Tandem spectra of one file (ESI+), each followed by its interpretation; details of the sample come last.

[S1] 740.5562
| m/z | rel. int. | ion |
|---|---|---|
| 184.0729 | 198 | C5H15NO4P+ |
| 313.2769 | 6 |  |
| 551.4923 | 6 |  |
| 557.5132 | 6 |  |
| 568.5068 | 20 |  |
| 598.4948 | 16 | C35H69NO4P+ |
| 599.4977 | 106 |  |
| 692.4921 | 49 |  |
| 729.5823 | 84 |  |
| 729.6194 | 11 |  |
| 730.6061 | 16 |  |
| 733.5555 | 9 |  |
| 734.5559 | 7 |  |
| 740.5545 | 999 | C42H79NO7P+ (precursor) |
Interpretation: ether phosphatidylcholine; PC O-34:4; C42H78NO7P; [M+H]+. Sum composition; the individual chains are not resolved. It comes off at 6.0 min.

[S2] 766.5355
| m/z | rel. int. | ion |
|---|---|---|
| 146.9823 | 14 | C2H5NaO4P+ |
| 184.0738 | 38 |  |
| 185.0763 | 6 |  |
| 561.4863 | 30 |  |
| 577.5140 | 41 |  |
| 583.4658 | 110 |  |
| 625.5099 | 16 |  |
| 703.5760 | 9 |  |
| 707.4580 | 143 | C38H69NaO8P+ |
| 707.5392 | 17 |  |
| 708.5413 | 92 |  |
| 725.5417 | 7 |  |
| 726.5535 | 11 |  |
| 727.5273 | 5 |  |
| 728.5082 | 5 |  |
| 732.5452 | 6 |  |
| 764.0451 | 9 |  |
| 764.0765 | 7 |  |
| 766.5317 | 999 | C41H78NNaO8P+ (precursor) |
Interpretation: Ion formula C41H78NNaO8P+; adduct and structure open. Confidence 0.98. It comes off at 6.0 min.

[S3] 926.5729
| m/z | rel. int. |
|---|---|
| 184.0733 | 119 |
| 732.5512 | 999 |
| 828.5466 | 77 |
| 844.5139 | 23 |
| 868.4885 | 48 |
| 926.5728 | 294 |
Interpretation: Ion formula C47H86NNaO13P+; adduct and structure open. This ion alone may not settle the call. Confidence 0.96. It comes off at 6.1 min.

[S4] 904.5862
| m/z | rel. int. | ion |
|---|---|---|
| 341.3029 | 64 | C21H41O3+ |
| 627.5324 | 999 |  |
| 648.2999 | 25 |  |
| 844.5048 | 25 |  |
| 887.5567 | 153 |  |
Interpretation: Level 3: PI 38:4 | C47H83O13P | [M+NH4]+. It comes off at 6.1 min.

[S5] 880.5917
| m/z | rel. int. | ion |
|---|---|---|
| 603.5338 | 999 | C39H71O4+ |
| 863.5574 | 143 |  |
| 880.5822 | 132 |  |
Interpretation: Fragments are those of a phosphatidylinositol. Mass fits PI 36:2, C45H83O13P, as [M+NH4]+. It comes off at 6.1 min.

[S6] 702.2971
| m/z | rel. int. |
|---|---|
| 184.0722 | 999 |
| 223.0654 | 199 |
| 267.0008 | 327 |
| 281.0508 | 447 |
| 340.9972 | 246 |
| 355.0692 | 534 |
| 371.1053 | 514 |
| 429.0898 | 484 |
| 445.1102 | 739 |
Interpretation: No annotation. It comes off at 5.9 min.

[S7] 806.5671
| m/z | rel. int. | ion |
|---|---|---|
| 86.0987 | 9 |  |
| 125.0012 | 24 | C2H6O4P+ |
| 184.0741 | 228 | C5H15NO4P+ |
| 184.8510 | 13 |  |
| 184.8660 | 8 |  |
| 184.9631 | 19 |  |
| 185.0692 | 15 |  |
| 185.1694 | 12 |  |
| 478.3277 | 8 |  |
| 496.3381 | 20 | C24H51NO7P+ |
| 550.3284 | 11 | C30H49NO6P+ |
| 568.3389 | 5 |  |
| 623.5026 | 10 |  |
| 803.9803 | 67 |  |
| 806.5634 | 999 | C46H81NO8P+ (precursor) |
Interpretation: Lipid: PC 38:6 (C46H80NO8P, [M+H]+). Only the total of carbons and double bonds is known. It comes off at 6.1 min.

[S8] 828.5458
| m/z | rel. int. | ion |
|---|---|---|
| 146.9819 | 5 |  |
| 184.0742 | 14 |  |
| 623.4993 | 9 |  |
| 645.4846 | 138 |  |
| 769.4741 | 152 | C43H71NaO8P+ |
| 770.5540 | 28 |  |
| 782.5712 | 6 |  |
| 825.8785 | 5 |  |
| 828.5500 | 999 | C46H80NNaO8P+ (precursor) |
Interpretation: Ion C46H80NNaO8P+, likely [M+Na]+ of C46H80NO8P; structure open. Class: Glycerophospholipids. Confidence 0.92. It comes off at 5.9 min.

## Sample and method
Method: positive ion mode
Run type: pooled QC
Title: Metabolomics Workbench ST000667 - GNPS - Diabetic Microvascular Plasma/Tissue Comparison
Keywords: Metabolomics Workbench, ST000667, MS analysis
